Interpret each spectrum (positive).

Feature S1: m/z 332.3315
low abundance (below 5%): 58.065 [C3H8N+], 92.057, 241.272
less abundant (5-30%): 91.054 [C7H7+], 240.268 [C16H34N+ (loss of C7H8)]
abundant (above 30% of base peak): 332.331 [precursor]
Annotation: Benzyl-dimethyl-tetradecylammonium, CCCCCCCCCCCCCC[N+](C)(C)Cc1ccccc1 or a close isomer (C23H42N, [M]+). tR 557 s.
Candidates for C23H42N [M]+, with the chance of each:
- Benzyl-dimethyl-tetradecylammonium, CCCCCCCCCCCCCC[N+](C)(C)Cc1ccccc1, p=96%
- not listed, p=4%

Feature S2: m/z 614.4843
less abundant (5-30%): 57.070 [C4H9+], 71.085 [C5H11+], 85.101 [C6H13+], 101.096 [C6H13O+], 117.054 [C5H9O3+], 133.085 [C6H13O3+], 175.132 [C9H19O3+], 177.111 [C8H17O4+], 229.143 [C12H21O4+], 259.134, 311.293 [C20H39O2+]
abundant (above 30% of base peak): 59.049 [C3H7O+], 89.059 [C4H9O2+], 115.111 [C7H15O+], 117.090 [C6H13O2+], 173.153 [C10H21O2+]
Annotation: Ion C31H68NO10+, likely [M+NH4]+ of C31H64O10; structure open. Class: Organooxygen compounds. tR 604 s.

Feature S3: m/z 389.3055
less abundant (5-30%): 81.069 [C6H9+], 95.085 [C7H11+], 109.101 [C8H13+], 120.088, 121.101 [C9H13+], 123.116 [C9H15+], 135.116 [C10H15+], 147.116 [C11H15+], 149.132 [C11H17+], 161.131 [C12H17+], 163.148 [C12H19+], 173.132 [C13H17+], 175.148 [C13H19+], 187.148 [C14H19+], 193.122 [C12H17O2+], 201.163 [C15H21+], 207.137 [C13H19O2+], 215.179 [C16H23+], 221.154, 229.158 [C16H21O+], 247.169 [C16H23O2+], 261.185 [C17H25O2+], 268.299, 269.302, 275.201, 315.231 [C21H31O2+ (loss of C4H10O)], 321.256 [C24H33+ (loss of CH8O3)], 340.270, 357.240, 371.254, 372.293
abundant (above 30% of base peak): 119.085 [C9H11+], 311.272 [C23H35+ (loss of C2H6O3)], 339.267 [C24H35O+ (loss of CH6O2)], 357.278 [C24H37O2+ (loss of CH4O)], 371.293 [C25H39O2+ (loss of H2O)]
Annotation: The ion is C25H41O3+. Class: Steroids and steroid derivatives. tR 590 s.

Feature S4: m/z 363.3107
low abundance (below 5%): 90.062, 97.101 [C7H13+], 332.258
less abundant (5-30%): 57.069 [C4H9+], 71.085 [C5H11+], 85.101 [C6H13+], 107.070 [C4H11O3+], 151.096 [C6H15O4+], 177.112, 195.122 [C8H19O5+], 261.184, 345.206
abundant (above 30% of base peak): 89.059, 133.085
Annotation: C20H42O5, [M+H]+: 3,6,9,12-Tetraoxatetracosan-1-ol or an isomer (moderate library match). CCCCCCCCCCCCOCCOCCOCCOCCO Chain, branch and double-bond positions are not determined. tR 599 s.

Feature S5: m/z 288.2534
low abundance (below 5%): 228.203
less abundant (5-30%): 288.253 [precursor]
abundant (above 30% of base peak): 88.075 [C4H10NO+], 106.086 [C4H12NO2+], 227.200 [C14H27O2+ (loss of C2H7NO)]
Annotation: Lauryl diethanolamide, C16H33NO3, [M+H]+, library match (level 2). SMILES C(CO)N(CCO)C(=O)CCCCCCCCCCC Branching and double-bond position are not determined by this spectrum. tR 516 s.

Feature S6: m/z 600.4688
low abundance (below 5%): 113.132, 169.195
less abundant (5-30%): 57.070 [C4H9+], 71.085 [C5H11+], 73.065 [C4H9O+], 85.101 [C6H13+], 87.044, 107.070, 117.090 [C6H13O2+], 131.070, 177.112 [C8H17O4+], 257.246 [C16H33O2+]
abundant (above 30% of base peak): 89.059 [C4H9O2+], 133.085 [C6H13O3+]
Annotation: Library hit: Polidocanol; C30H62O10; [M+NH4]+; CCCCCCCCCCCCOCCOCCOCCOCCOCCOCCOCCOCCOCCO. Chain isomers are possible. tR 648 s.

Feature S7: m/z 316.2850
less abundant (5-30%): 298.275
abundant (above 30% of base peak): 88.075 [C4H10NO+], 106.086 [C4H12NO2+], 255.231 [C16H31O2+ (loss of C2H7NO)], 316.284 [precursor]
Annotation: Ion C18H38NO3+, likely [M+H]+ of C18H37NO3; structure open. Class: Fatty Acyls. tR 568 s.
Candidates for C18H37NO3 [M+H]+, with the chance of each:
- N,N-bis(2-hydroxyethyl)tetradecanamide, CCCCCCCCCCCCCC(=O)N(CCO)CCO, p=50%
- not listed, p=50%

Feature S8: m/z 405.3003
low abundance (below 5%): 109.099, 135.117 [C10H15+], 159.116 [C12H15+], 201.164, 213.164, 227.142, 259.169 [C17H23O2+]
less abundant (5-30%): 145.101 [C11H13+], 149.132 [C11H17+], 199.148 [C15H19+], 215.179 [C16H23+], 245.153 [C16H21O2+], 319.241 [C24H31+ (loss of CH10O4)], 327.267 [C23H35O+ (loss of C2H6O3)], 369.278 [C25H37O2+ (loss of 2 H2O)], 373.272 [C24H37O3+ (loss of CH4O)], 387.290
abundant (above 30% of base peak): 309.257 [C23H33+ (loss of C2H8O4)], 337.252 [C24H33O+ (loss of CH8O3)], 355.262 [C24H35O2+ (loss of CH6O2)]
Annotation: Level 2: methyl (3alpha)-3-hydroxy-12-oxocholan-24-oate | C25H40O4 | [M+H]+ | COC(=O)CCC(C)C1CCC2C3CCC4CC(O)CCC4(C)C3CC(=O)C12C A positional isomer or stereoisomer could give the same spectrum. tR 571 s.

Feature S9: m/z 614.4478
low abundance (below 5%): 101.096 [C6H13O+]
less abundant (5-30%): 57.033 [C3H5O+], 97.064 [C6H9O+], 99.080 [C6H11O+], 117.054 [C5H9O3+], 131.070 [C6H11O3+], 135.101 [C6H15O3+], 175.132 [C9H19O3+], 233.174 [C12H25O4+]
abundant (above 30% of base peak): 59.049 [C3H7O+], 115.075 [C6H11O2+], 117.090 [C6H13O2+]
Annotation: Ion C30H64NO11+, likely [M+NH4]+ of C30H60O11; structure open. tR 511 s.
Candidates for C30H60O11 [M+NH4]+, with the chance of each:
- CC(O)COC(C)COC(C)COC(C)COC(C)COC(C)COC(C)COC(C)COC(C)COCC1CO1 (in silico), p=16%
- CC(CO)OCC(C)OCC(C)OCC(C)OCC(C)OCC(C)OCC(C)OCC(C)OCC(C)OCC1CO1 (in silico), p=6%
- not listed, p=78%

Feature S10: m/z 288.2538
less abundant (5-30%): 106.086 [C4H12NO2+], 228.203
abundant (above 30% of base peak): 88.075 [C4H10NO+], 227.200 [C14H27O2+ (loss of C2H7NO)], 288.253 [precursor]
Annotation: Lauryl diethanolamide, CCCCCCCCCCCC(=O)N(CCO)CCO or a close isomer (C16H33NO3, [M+H]+). tR 483 s.
Candidates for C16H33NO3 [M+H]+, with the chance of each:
- Lauryl diethanolamide, CCCCCCCCCCCC(=O)N(CCO)CCO, p=15%
- not listed, p=85%

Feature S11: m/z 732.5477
low abundance (below 5%): 389.351
less abundant (5-30%): 57.033 [C3H5O+], 73.064 [C4H9O+], 99.080 [C6H11O+], 115.075 [C6H11O2+], 131.070 [C6H11O3+], 145.085 [C7H13O3+], 233.173 [C12H25O4+]
abundant (above 30% of base peak): 59.049 [C3H7O+], 117.090 [C6H13O2+], 175.132 [C9H19O3+]
Annotation: Best structure, with high confidence: PPG (12), CC(O)COC(C)COC(C)COC(C)COC(C)COC(C)COC(C)COC(C)COC(C)COC(C)COC(C)COC(C)CO (C36H74O13, [M+NH4]+). tR 540 s.
Candidates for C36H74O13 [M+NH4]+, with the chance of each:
- PPG (12), CC(O)COC(C)COC(C)COC(C)COC(C)COC(C)COC(C)COC(C)COC(C)COC(C)COC(C)COC(C)CO, p=93%
- not listed, p=7%

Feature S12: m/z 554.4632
low abundance (below 5%): 149.944, 295.038
less abundant (5-30%): 57.070 [C4H9+], 63.022 [C5H3+], 85.101 [C6H13+], 89.059, 95.085 [C7H11+], 97.101 [C7H13+], 99.080 [C6H11O+], 109.100 [C8H13+], 111.116 [C8H15+], 113.132 [C8H17+], 133.085, 140.946, 201.853, 227.200 [C14H27O2+], 231.812, 246.202, 275.135, 283.261 [C18H35O2+], 489.225, 505.357, 522.321
abundant (above 30% of base peak): 59.049 [C3H7O+], 71.085 [C5H11+], 117.090 [C6H13O2+]
Annotation: Ion C29H64NO8+, likely [M+NH4]+ of C29H60O8; structure open. tR 647 s.
Candidates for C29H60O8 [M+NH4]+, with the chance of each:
- CCCCCCCCOCC(C)OCC(C)OCC(C)OCC(C)OCC(C)OCC(C)OCC(C)O (in silico), p=14%
- CCCCC(CC)COCC(C)OCC(C)OCC(C)OCC(C)OCC(C)OCC(C)OCC(C)O (in silico), p=6%
- not listed, p=80%

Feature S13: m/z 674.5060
low abundance (below 5%): 57.033 [C3H5O+], 99.080 [C6H11O+], 416.086
less abundant (5-30%): 115.075 [C6H11O2+], 131.070 [C6H11O3+], 175.132 [C9H19O3+], 233.173 [C12H25O4+]
abundant (above 30% of base peak): 59.049 [C3H7O+], 117.090 [C6H13O2+]
Annotation: Best structure, with high confidence: PPG (11), CC(O)COC(C)COC(C)COC(C)COC(C)COC(C)COC(C)COC(C)COC(C)COC(C)COC(C)CO (C33H68O12, [M+NH4]+). Class: Organooxygen compounds. tR 520 s.
Candidates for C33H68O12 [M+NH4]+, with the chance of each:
- PPG (11), CC(O)COC(C)COC(C)COC(C)COC(C)COC(C)COC(C)COC(C)COC(C)COC(C)COC(C)CO, p=91%
- not listed, p=9%

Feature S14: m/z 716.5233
less abundant (5-30%): 69.069 [C5H9+], 81.069 [C6H9+], 83.085 [C6H11+], 87.044 [C4H7O2+], 95.085 [C7H11+], 97.101 [C7H13+], 109.101 [C8H13+], 111.116 [C8H15+], 121.101 [C9H13+], 123.116 [C9H15+], 135.116 [C10H15+], 137.132 [C10H17+], 149.132 [C11H17+], 219.210 [C16H27+], 237.220 [C16H29O+], 265.252 [C18H33O+], 280.263 [C18H34NO+], 311.258 [C19H35O3+], 339.289 [C21H39O3+]
abundant (above 30% of base peak): 73.064 [C4H9O+], 131.070 [C6H11O3+], 145.085 [C7H13O3+], 575.501 [C37H67O4+]
Annotation: PE 34:2, C39H74NO8P, [M+H]+; phosphatidylethanolamine by its class-specific fragments. tR 580 s.

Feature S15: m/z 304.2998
low abundance (below 5%): 58.065 [C3H8N+], 92.057, 213.240
less abundant (5-30%): 91.054 [C7H7+], 212.237 [C14H30N+ (loss of C7H8)]
abundant (above 30% of base peak): 304.299 [precursor]
Annotation: Benzododecinium, CCCCCCCCCCCC[N+](C)(C)Cc1ccccc1 or a close isomer (C21H38N, [M]+). Class: Benzene and substituted derivatives. tR 533 s.
Candidates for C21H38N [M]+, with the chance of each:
- Benzododecinium, CCCCCCCCCCCC[N+](C)(C)Cc1ccccc1, p=93%
- not listed, p=7%

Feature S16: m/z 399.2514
less abundant (5-30%): 55.054, 57.070 [C4H9+], 83.085 [C6H11+], 98.984 [H4O4P+], 101.096 [C6H13O+], 124.999 [C2H6O4P+], 143.010 [C2H8O5P+], 200.076, 299.161 [C12H28O6P+]
abundant (above 30% of base peak): 199.073 [C6H16O5P+]
Annotation: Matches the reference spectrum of Tri(butoxyethyl)phosphate. Formula C18H39O7P, ion [M+H]+, structure CCCCOCCOP(=O)(OCCOCCCC)OCCOCCCC. tR 574 s.

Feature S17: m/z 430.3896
less abundant (5-30%): 430.390 [precursor]
abundant (above 30% of base peak): 311.293 [C20H39O2+]
Annotation: The ion is C25H52NO4+. tR 576 s.

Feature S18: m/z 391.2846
less abundant (5-30%): 81.070 [C6H9+], 95.085 [C7H11+], 107.085 [C8H11+], 109.101 [C8H13+], 115.057, 119.086 [C9H11+], 121.101 [C9H13+], 131.085 [C10H11+], 135.117 [C10H15+], 145.101 [C11H13+], 147.116 [C11H15+], 149.095 [C10H13O+], 149.132 [C11H17+], 159.116 [C12H15+], 161.096 [C11H13O+], 161.132 [C12H17+], 163.148 [C12H19+], 201.163 [C15H21+], 257.189 [C18H25O+], 271.205 [C19H27O+], 299.200, 319.969, 331.057, 333.070, 337.251 [C24H33O+ (loss of 3 H2O)], 359.125, 359.182, 359.220, 373.184, 373.274, 385.005
abundant (above 30% of base peak): 189.127 [C13H17O+], 309.256 [C23H33+ (loss of CH6O4)], 355.261 [C24H35O2+ (loss of 2 H2O)], 373.237, 383.999
Annotation: The ion is C24H39O4+. tR 506 s.

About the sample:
Source given for the study: environmental samples
Acquired on: LTQ Orbitrap Elite
Run details: latitude and longitude as deposited: 32.55 N, 117.08 W; site: Tijuana River; setting: river water (Tijuana River); extract: PPL solid-phase extraction; method: LC-MS/MS positive mode, LTQ Orbitrap Elite; material: seawater or river water
Study: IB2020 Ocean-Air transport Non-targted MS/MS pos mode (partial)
